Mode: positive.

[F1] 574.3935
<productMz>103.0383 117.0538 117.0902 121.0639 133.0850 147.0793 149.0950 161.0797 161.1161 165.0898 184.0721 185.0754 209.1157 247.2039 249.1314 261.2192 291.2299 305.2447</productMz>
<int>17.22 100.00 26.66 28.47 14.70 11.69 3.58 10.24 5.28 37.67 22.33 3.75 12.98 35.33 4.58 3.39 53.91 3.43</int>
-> C30H56NO9+; most likely C30H52O9 as [M+NH4]+. No structure assigned. Estimated probability 0.93. Eluted at 1058 s.
Candidates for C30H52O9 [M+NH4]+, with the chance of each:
43% CCCCCCCCCc1ccc(OCCOCCOCCOCCOCCOCCOCC(=O)OC)cc1
14% CCCCCCCCCc1ccc(OCCOCCOCCOCCOCCOCCOCCC(=O)O)cc1
43% none of these
Fragment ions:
103.0383 C4H7O3+
117.0538 C5H9O3+
117.0902 C6H13O2+
121.0639 C8H9O+
133.0850 C6H13O3+
147.0793 C10H11O+
161.0797 C7H13O4+
161.1161 C8H17O3+
165.0898 C10H13O2+
184.0721 C9H12O4+•
209.1157 C12H17O3+
247.2039 C17H27O+
249.1314 C11H21O6+
291.2299 C19H31O2+

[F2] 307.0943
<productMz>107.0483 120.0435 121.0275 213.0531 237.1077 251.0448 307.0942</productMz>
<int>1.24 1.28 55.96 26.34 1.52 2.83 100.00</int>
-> C19H15O4+; most likely C19H14O4 as [M+H]+. No structure assigned. Class: Benzene and substituted derivatives. Estimated probability 0.92. Eluted at 514 s.
Candidates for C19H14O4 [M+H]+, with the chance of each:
16% O=C(c1ccc(O)cc1)c1ccc(O)cc1-c1ccc(O)cc1
4% [4-(4-hydroxyphenoxy)phenyl]-(4-hydroxyphenyl)methanone, O=C(c1ccc(O)cc1)c1ccc(Oc2ccc(O)cc2)cc1
80% none of these
Fragment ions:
121.0275 C7H5O2+
213.0531 C13H9O3+ (C6H6O lost)
307.0942 C19H15O4+ precursor

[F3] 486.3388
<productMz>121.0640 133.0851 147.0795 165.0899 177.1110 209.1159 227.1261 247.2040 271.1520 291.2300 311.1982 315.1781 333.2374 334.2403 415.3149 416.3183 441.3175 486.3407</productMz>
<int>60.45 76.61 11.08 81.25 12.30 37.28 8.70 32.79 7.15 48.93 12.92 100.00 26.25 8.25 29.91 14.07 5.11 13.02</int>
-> C26H48NO7+; most likely C26H44O7 as [M+NH4]+. No structure assigned. Estimated probability 0.93. Eluted at 1007 s.
Candidates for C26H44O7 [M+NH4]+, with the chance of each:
26% CCCCCCCCCc1ccc(OCCOCCOCCOCCOCCC(=O)O)cc1
74% none of these
Fragment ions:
121.0640 C8H9O+
147.0795 C10H11O+
165.0899 C10H13O2+
209.1159 C12H17O3+
227.1261 C12H19O4+
247.2040 C17H27O+
271.1520 C14H23O5+
291.2300 C19H31O2+
315.1781 C16H27O6+
441.3175 C25H45O6+ (CH3NO lost)
486.3407 C26H48NO7+ precursor

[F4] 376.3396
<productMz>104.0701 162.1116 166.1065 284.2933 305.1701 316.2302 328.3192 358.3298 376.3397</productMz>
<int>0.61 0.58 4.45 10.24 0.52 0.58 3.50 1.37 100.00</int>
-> Ion formula C21H46NO4+; adduct and structure open. Class: Organonitrogen compounds. Estimated probability 0.97. Eluted at 1000 s.
Candidates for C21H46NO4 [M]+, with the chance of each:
6% CCCCCCCCCCCCCCC[N+](CO)(CCO)CC(O)CO (in silico)
4% CCCCCCCCCCCCCCC[N+](CCO)(CCO)CC(O)O (in silico)
90% none of these
Fragment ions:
104.0701 C4H10NO2+
162.1116 C7H16NO3+
166.1065 C6H16NO4+
284.2933 C18H38NO+ (C3H8O3 lost)
328.3192 C20H42NO2+ (CH4O2 lost)
358.3298 C21H44NO3+ (H2O lost)
376.3397 C21H46NO4+ precursor

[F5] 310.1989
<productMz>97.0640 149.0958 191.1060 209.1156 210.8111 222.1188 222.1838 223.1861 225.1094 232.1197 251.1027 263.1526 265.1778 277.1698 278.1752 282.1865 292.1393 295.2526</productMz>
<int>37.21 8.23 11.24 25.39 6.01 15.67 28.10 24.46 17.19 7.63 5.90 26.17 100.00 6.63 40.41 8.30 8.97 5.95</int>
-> Ion formula C17H28NO4+; adduct and structure open. Estimated probability 0.97. Eluted at 761 s.
Fragment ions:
97.0640 C6H9O+
149.0958 C10H13O+
191.1060 C12H15O2+
209.1156 C12H17O3+
222.1838 C14H24NO+ (C3H4O3 lost)
265.1778 C16H25O3+ (CH3NO lost)

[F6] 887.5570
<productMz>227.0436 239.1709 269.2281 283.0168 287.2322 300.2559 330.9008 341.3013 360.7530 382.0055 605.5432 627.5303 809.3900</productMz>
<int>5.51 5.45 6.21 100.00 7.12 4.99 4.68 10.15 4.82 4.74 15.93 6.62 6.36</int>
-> C45H85NaO13P+; most likely C45H85O13P as [M+Na]+. No structure assigned. Class: Glycerophospholipids. Estimated probability 0.95. Eluted at 627 s.
Fragment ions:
227.0436 C8H13NaO4P+
283.0168 C6H13NaO9P+
287.2322 C18H32NaO+
341.3013 C21H41O3+

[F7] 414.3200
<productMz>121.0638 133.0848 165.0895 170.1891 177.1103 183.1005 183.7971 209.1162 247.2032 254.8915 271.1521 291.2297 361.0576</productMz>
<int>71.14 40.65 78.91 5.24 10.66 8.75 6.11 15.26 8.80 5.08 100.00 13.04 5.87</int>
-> C23H44NO5+; most likely C23H40O5 as [M+NH4]+. No structure assigned. Estimated probability 0.99. Eluted at 979 s.
Candidates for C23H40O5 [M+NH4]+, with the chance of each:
19% CCCCCCC(C)(C)c1ccc(OCCOCCOCCOCCO)cc1
81% none of these
Fragment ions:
121.0638 C8H9O+
165.0895 C10H13O2+
170.1891 C11H24N+
183.1005 C10H15O3+
209.1162 C12H17O3+
271.1521 C14H23O5+

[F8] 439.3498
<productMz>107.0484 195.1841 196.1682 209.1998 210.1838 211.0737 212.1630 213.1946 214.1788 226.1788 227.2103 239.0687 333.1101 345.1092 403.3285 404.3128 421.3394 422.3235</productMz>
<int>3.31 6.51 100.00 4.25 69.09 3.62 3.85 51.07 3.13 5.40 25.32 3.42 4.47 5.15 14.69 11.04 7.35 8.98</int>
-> Ion formula C25H47N2O4+; adduct and structure open. Estimated probability 0.94. Eluted at 575 s.
Fragment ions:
195.1841 C12H23N2+
196.1682 C12H22NO+
209.1998 C13H25N2+
210.1838 C13H24NO+
213.1946 C12H25N2O+
226.1788 C13H24NO2+
227.2103 C13H27N2O+
403.3285 C25H43N2O2+ (2 H2O lost)
404.3128 C25H42NO3+ (H2O + NH3 lost)
421.3394 C25H45N2O3+ (H2O lost)
422.3235 C25H44NO4+ (NH3 lost)

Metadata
Species: Homo sapiens
Acquired on: LTQ Orbitrap Velos
Preparation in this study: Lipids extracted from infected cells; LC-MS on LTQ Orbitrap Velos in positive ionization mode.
This injection: dose: MOI 5; strain: 2B4; method: lipidomics, positive ionization, LTQ Orbitrap Velos; time: 0 h post-infection; treatment: mock infection; material: cells
Study: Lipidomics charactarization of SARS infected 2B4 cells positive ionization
Keywords: proteomics
Accession: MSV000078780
